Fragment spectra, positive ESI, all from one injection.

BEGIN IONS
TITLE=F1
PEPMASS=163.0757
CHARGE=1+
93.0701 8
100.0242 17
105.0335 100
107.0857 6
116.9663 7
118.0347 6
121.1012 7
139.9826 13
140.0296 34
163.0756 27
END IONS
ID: Fragments: 105.0335 C7H5O+, 93.0701 C7H9+. The ion is C10H11O2+. Confidence 0.94. Observed at 251 s.
Structure candidates, most likely first: 3-hydroxypropyl benzoate, O=C(OCCCO)c1ccccc1 as [M+H-H2O]+, p=0.05; Benzoylacetone, CC(=O)CC(=O)c1ccccc1 as [M+H]+, p=0.05; Allyl benzoate, C=CCOC(=O)c1ccccc1 as [M+H]+, p=0.04; not listed, p=0.86

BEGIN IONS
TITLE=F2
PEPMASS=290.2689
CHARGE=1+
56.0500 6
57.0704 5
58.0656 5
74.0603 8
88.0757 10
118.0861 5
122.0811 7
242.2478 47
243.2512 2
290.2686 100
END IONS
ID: Assigned ions: 242.2478 C15H32NO+, 88.0757 C4H10NO+, 74.0603 C3H8NO+. The ion is C16H36NO3+. Class: Organonitrogen compounds. Confidence 0.99. Observed at 304 s.

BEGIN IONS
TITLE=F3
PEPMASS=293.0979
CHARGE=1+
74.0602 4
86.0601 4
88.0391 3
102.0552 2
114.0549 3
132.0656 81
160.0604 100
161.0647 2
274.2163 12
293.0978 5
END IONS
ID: Assigned ions: 160.0604 C6H10NO4+, 132.0656 C5H10NO3+, 114.0549 C5H8NO2+, 88.0391 C3H6NO2+, 86.0601 C4H8NO+, 74.0602 C3H8NO+. Putatively EDTA (C10H16N2O8, [M+H]+): O=C(O)CN(CCN(CC(=O)O)CC(=O)O)CC(=O)O. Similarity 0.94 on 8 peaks. Observed at 261 s.

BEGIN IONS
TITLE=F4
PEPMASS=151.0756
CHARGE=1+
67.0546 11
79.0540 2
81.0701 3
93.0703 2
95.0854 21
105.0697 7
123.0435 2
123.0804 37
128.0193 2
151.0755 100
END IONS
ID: Assigned ions: 123.0804 C8H11O+, 105.0697 C8H9+, 95.0854 C7H11+, 93.0703 C7H9+, 81.0701 C6H9+, 67.0546 C5H7+. The ion is C9H11O2+. Confidence 1.00. Observed at 256 s.

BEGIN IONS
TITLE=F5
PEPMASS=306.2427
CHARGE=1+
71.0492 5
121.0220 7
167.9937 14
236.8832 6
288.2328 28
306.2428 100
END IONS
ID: Fragments: 288.2328 C19H30NO+, 71.0492 C4H7O+. The ion is C19H32NO2+. Confidence 0.99. Observed at 270 s.

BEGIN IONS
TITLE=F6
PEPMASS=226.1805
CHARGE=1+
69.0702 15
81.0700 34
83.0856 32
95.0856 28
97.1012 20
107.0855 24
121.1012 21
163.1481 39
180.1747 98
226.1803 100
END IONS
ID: Peaks explained: 180.1747 C12H22N+, 163.1481 C12H19+. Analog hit: FA 13:1;O2 | [M+H-H2O]+ | delta -0.9840 | +HN -O. (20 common, 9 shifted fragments) Ion formula C13H24NO2+. Probably O replaced by NH (such as acid to amide); the site is not known. The link is tentative. Observed at 259 s.

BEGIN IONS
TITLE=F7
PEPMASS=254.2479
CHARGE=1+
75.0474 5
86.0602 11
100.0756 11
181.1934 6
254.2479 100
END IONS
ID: Fragments: 100.0756 C5H10NO+, 86.0602 C4H8NO+. The ion is C16H32NO+. Confidence 0.99. Observed at 309 s.

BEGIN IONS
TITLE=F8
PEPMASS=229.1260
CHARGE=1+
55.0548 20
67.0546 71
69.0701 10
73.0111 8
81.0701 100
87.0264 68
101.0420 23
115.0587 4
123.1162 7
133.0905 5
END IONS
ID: Fragment formulas: 101.0420 C5H9S+, 87.0264 C4H7S+, 81.0701 C6H9+, 67.0546 C5H7+. The ion is C12H21O2S+. Confidence 0.99. Observed at 260 s.

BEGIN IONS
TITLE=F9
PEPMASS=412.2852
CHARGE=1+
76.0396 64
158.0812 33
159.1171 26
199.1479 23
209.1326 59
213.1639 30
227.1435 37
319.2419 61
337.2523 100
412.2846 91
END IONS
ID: Peaks explained: 337.2523 C24H33O+, 76.0396 C2H6NO2+. The ion is C26H38NO3+. Class: Steroids and steroid derivatives. Confidence 0.99. Observed at 268 s.

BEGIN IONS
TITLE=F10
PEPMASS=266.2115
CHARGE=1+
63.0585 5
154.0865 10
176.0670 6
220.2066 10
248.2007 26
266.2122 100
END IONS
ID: Fragments: 248.2007 C16H26NO+, 220.2066 C15H26N+, 154.0865 C8H12NO2+. Likely formula C16H27NO2 ([M+H]+, ion C16H28NO2+). Confidence 0.75. Observed at 271 s.
Structure candidates for C16H27NO2 [M+H]+, most likely first: CC1CC23C4CCCN2CCCC3C(CC4O)C1O, p=0.12; CC1CC2C(O)C(O)C3CCCN4CCCC2C34C1, p=0.10; CC(C)C1C2OC(O)C1C1CCC3CN(C)C2C31C, p=0.03; not listed, p=0.75

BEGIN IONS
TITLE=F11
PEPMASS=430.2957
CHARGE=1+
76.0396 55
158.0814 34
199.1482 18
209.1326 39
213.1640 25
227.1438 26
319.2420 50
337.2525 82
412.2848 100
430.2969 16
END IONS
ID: Assigned ions: 412.2848 C26H38NO3+, 337.2525 C24H33O+, 76.0396 C2H6NO2+. Level 2: glycocholic acid | C26H43NO6 | [M+H-2H2O]+ | CC(CCC(=O)NCC(=O)O)C1CCC2C3C(O)CC4CC(O)CCC4(C)C3CC(O)C12C. Compound class: Lipids and lipid-like molecules / Steroids and steroid derivatives. Observed at 270 s.

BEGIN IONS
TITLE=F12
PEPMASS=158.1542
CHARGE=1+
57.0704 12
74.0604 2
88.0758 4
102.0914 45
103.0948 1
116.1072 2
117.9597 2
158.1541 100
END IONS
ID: Fragment formulas: 116.1072 C6H14NO+, 102.0914 C5H12NO+, 88.0758 C4H10NO+, 57.0704 C4H9+. Likely formula C9H19NO ([M+H]+, ion C9H20NO+). Confidence 0.99. Observed at 275 s.

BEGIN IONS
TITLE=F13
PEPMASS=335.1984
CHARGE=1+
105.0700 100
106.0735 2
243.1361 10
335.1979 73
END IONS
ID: Main product ions: 243.1361 C12H15N6+, 105.0700 C8H9+. Likely formula C19H22N6 ([M+H]+, ion C19H23N6+). Confidence 0.98. Observed at 276 s.
Structure candidates for C19H22N6 [M+H]+, most likely first: 2-N,4-N-bis(2-phenylethyl)-1,3,5-triazine-2,4,6-triamine, Nc1nc(NCCc2ccccc2)nc(NCCc2ccccc2)n1, p=0.05; Cc1ccccc1CNc1nc(N)nc(NCc2ccccc2C)n1 (in silico), p=0.05; Cc1ccc(CNc2nc(N)nc(NCc3ccc(C)cc3)n2)cc1 (in silico), p=0.03; not listed, p=0.87

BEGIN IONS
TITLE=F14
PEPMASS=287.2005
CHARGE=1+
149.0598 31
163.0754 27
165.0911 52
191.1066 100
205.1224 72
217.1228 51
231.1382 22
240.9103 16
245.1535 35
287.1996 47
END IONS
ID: Main product ions: 205.1224 C13H17O2+, 191.1066 C12H15O2+. The ion is C19H27O2+. Class: Prenol lipids. Confidence 0.99. Observed at 311 s.

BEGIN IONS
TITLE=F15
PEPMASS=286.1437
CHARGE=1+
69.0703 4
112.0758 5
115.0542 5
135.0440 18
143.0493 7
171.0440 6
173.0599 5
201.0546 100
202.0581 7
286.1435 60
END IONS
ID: The precursor loses C5H11N (piperidine) to 201.0546. [M+H]+ of Piperine (C17H19NO3); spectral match. O=C(C=CC=Cc1ccc2c(c1)OCO2)N1CCCCC1. Observed at 317 s.

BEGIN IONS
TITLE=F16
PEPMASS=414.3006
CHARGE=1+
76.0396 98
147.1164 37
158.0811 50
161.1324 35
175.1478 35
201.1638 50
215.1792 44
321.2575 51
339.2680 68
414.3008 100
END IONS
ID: Main product ions: 339.2680 C24H35O+, 321.2575 C24H33+, 76.0396 C2H6NO2+. The ion is C26H40NO3+. Class: Steroids and steroid derivatives. Confidence 1.00. Observed at 300 s.

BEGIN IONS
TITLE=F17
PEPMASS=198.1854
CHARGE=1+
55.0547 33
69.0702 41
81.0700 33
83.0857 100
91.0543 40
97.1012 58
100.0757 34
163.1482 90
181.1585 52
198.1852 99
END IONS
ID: Main product ions: 163.1482 C12H19+, 97.1012 C7H13+, 83.0857 C6H11+. The ion is C12H24NO+. Class: Fatty Acyls. Confidence 1.00. Observed at 258 s.
Structure candidates for C12H25NO2 [M+H-H2O]+, most likely first: 3-hydroxydodecanamide, CCCCCCCCCC(O)CC(N)=O, p=0.07; CCCCCCC(O)CCCCC(N)=O (in silico), p=0.03; not listed, p=0.90

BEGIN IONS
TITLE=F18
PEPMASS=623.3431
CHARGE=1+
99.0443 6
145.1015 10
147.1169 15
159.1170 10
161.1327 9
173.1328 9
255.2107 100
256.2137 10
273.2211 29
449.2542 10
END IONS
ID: Fragment formulas: 273.2211 C19H29O+, 255.2107 C19H27+, 147.1169 C11H15+, 145.1015 C11H13+. Likely formula C33H50O11 ([M+H]+, ion C33H51O11+). Class: Steroids and steroid derivatives. Confidence 0.95. Observed at 326 s.
Structure candidates for C33H50O11 [M+H]+, most likely first: CC1C2C(CC3C4CCC5CC(OC6OC(C(=O)O)C(O)C(O)C6O)CCC5(C)C4CCC32C)OC12CCC(C(=O)O)CO2 (in silico), p=0.14; not listed, p=0.86

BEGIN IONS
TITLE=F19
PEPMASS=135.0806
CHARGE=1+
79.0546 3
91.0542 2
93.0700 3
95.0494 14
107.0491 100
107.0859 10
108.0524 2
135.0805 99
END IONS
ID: Peaks explained: 107.0859 C8H11+, 107.0491 C7H7O+, 95.0494 C6H7O+. The ion is C9H11O+. Class: Phenol ethers. Confidence 1.00. Observed at 239 s.

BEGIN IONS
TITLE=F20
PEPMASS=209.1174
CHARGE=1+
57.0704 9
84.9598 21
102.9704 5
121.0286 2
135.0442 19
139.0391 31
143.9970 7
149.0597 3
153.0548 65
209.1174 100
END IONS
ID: Fragments: 153.0548 C8H9O3+, 139.0391 C7H7O3+, 135.0442 C8H7O2+, 57.0704 C4H9+. The ion is C12H17O3+. Confidence 1.00. Observed at 312 s.
Structure candidates for C12H16O3 [M+H]+, most likely first: 1-(2,4-dihydroxyphenyl)-3-methylpentan-1-one, CCC(C)CC(=O)c1ccc(O)cc1O, p=0.11; 1-(2,4-dihydroxyphenyl)-3,3-dimethylbutan-1-one, CC(C)(C)CC(=O)c1ccc(O)cc1O, p=0.03; not listed, p=0.86

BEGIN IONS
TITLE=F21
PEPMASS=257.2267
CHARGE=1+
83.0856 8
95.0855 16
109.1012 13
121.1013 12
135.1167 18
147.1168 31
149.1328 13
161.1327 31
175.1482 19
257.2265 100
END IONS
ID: Fragments: 175.1482 C13H19+, 161.1327 C12H17+, 147.1168 C11H15+, 135.1167 C10H15+, 109.1012 C8H13+, 95.0855 C7H11+. The ion is C19H29+. Class: Steroids and steroid derivatives. Confidence 1.00. Observed at 267 s.
Structure candidates, most likely first: Androstane-3,17-diol, CC12CCC3C(CCC4CC(O)CCC43C)C1CCC2O as [M+H-2H2O]+, p=0.17; CC12CCCC1C1CC=C3CC(O)CCC3(C)C1CC2 as [M+H-H2O]+, p=0.09; CC12CCCC=C1CCC1C2CCC2(C)C(O)CCC12 as [M+H-H2O]+, p=0.09; not listed, p=0.65

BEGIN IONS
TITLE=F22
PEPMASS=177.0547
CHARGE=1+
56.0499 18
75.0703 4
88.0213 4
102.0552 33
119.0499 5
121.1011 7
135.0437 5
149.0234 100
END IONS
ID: Assigned ions: 149.0234 C8H5O3+, 119.0499 C8H7O+. The ion is C10H9O3+. Confidence 0.99. Observed at 300 s.
Structure candidates for C10H10O4 [M+H-H2O]+, most likely first: Monoethyl phthalate, CCOC(=O)c1ccccc1C(=O)O, p=0.26; not listed, p=0.74

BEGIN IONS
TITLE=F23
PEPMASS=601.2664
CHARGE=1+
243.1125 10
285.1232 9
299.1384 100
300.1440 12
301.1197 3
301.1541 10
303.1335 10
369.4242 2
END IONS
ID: Assigned ions: 303.1335 C16H19N2O4+, 301.1541 C17H21N2O3+, 299.1384 C17H19N2O3+, 243.1125 C14H15N2O2+. The ion is C33H37N4O7+. Confidence 0.95. Observed at 289 s.

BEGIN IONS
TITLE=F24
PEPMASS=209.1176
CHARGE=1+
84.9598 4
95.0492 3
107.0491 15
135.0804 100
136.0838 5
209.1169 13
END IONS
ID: Main product ions: 135.0804 C9H11O+, 107.0491 C7H7O+. The ion is C12H17O3+. Confidence 0.99. Observed at 239 s.

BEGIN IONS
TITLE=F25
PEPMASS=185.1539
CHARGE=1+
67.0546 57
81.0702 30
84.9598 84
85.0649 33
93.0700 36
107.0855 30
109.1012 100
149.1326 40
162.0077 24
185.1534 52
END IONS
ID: Peaks explained: 149.1326 C11H17+, 109.1012 C8H13+, 107.0855 C8H11+, 93.0700 C7H9+, 85.0649 C5H9O+, 67.0546 C5H7+. The ion is C11H21O2+. Confidence 1.00. Observed at 261 s.
Structure candidates, most likely first: undecane-2,10-dione, CC(=O)CCCCCCCC(C)=O as [M+H]+, p=0.11; 4,6-dihydroxy-9-methyldecan-2-one, CC(=O)CC(O)CC(O)CCC(C)C as [M+H-H2O]+, p=0.04; not listed, p=0.85

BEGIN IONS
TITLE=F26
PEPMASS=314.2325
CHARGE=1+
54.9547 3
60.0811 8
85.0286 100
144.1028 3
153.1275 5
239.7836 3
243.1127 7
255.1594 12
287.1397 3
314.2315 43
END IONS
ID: Peaks explained: 255.1594 C14H23O4+, 85.0286 C4H5O2+, 60.0811 C3H10N+. Fragments are those of a acylcarnitine. Mass fits CAR 10:1, C17H31NO4, as [M+H]+. The chain is known only by its carbons and double bonds. Observed at 256 s.

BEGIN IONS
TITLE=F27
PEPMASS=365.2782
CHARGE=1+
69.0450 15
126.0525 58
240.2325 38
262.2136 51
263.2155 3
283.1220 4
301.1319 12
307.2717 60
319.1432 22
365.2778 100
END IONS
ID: Fragment formulas: 307.2717 C17H36N2NaO+, 262.2136 C15H29NNaO+, 240.2325 C15H30NO+, 126.0525 C4H9NNaO2+. [M+Na]+ of C19H38N2O3: Lauramidopropyl betaine, CCCCCCCCCCCC(=O)NCCC[N+](C)(C)CC(=O)[O-], or an isomer much like it. Class: Carboxylic acids and derivatives. Confidence 0.91. Observed at 294 s.
Structure candidates for C19H38N2O3 [M+Na]+, most likely first: Lauramidopropyl betaine, CCCCCCCCCCCC(=O)NCCC[N+](C)(C)CC(=O)[O-], p=0.91; not listed, p=0.09

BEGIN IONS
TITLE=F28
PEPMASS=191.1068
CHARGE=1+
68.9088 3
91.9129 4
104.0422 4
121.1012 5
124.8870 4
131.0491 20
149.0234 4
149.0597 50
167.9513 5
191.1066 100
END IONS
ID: Fragment formulas: 149.0597 C9H9O2+, 131.0491 C9H7O+, 121.1012 C9H13+. The ion is C12H15O2+. Confidence 1.00. Observed at 311 s.
Structure candidates for C12H14O2 [M+H]+, most likely first: Propyl cinnamate, CCCOC(=O)C=Cc1ccccc1, p=0.45; Isopropyl cinnamate, CC(C)OC(=O)C=Cc1ccccc1, p=0.20; not listed, p=0.35

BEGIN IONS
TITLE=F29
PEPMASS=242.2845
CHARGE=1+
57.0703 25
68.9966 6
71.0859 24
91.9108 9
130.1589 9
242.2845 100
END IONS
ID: Fragments: 130.1589 C8H20N+, 71.0859 C5H11+, 57.0703 C4H9+. The ion is C16H36N+. Class: Organonitrogen compounds. Confidence 1.00. Observed at 322 s.

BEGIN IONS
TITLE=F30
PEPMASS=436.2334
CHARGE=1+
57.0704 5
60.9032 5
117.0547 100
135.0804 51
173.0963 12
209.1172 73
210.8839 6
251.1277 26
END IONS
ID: Assigned ions: 209.1172 C12H17O3+, 117.0547 C5H9O3+. Likely formula C23H30O7 ([M+NH4]+, ion C23H34NO7+). Class: Benzene and substituted derivatives. Confidence 1.00. Observed at 274 s.
Structure candidates for C23H30O7 [M+NH4]+, most likely first: CC(=O)OCC(O)COc1ccc(C(C)(C)c2ccc(OCC(O)CO)cc2)cc1 (in silico), p=0.20; CC(=O)OC(CO)COc1ccc(C(C)(C)c2ccc(OCC(O)CO)cc2)cc1 (in silico), p=0.04; not listed, p=0.76

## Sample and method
Species: Homo sapiens
Acquired on: Q Exactive
Study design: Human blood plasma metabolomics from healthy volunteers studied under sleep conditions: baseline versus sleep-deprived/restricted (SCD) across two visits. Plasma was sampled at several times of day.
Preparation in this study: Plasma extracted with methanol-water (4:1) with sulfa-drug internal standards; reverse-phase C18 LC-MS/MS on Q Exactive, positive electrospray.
Time: Visit2
Extract: methanol-water (4:1)
Clinical group: sleep deprivation
Method: C18 positive mode Q Exactive
Sampling clock time: 5:20
Material: blood plasma
Dataset: ONR Primary - Human-Plasma
MassIVE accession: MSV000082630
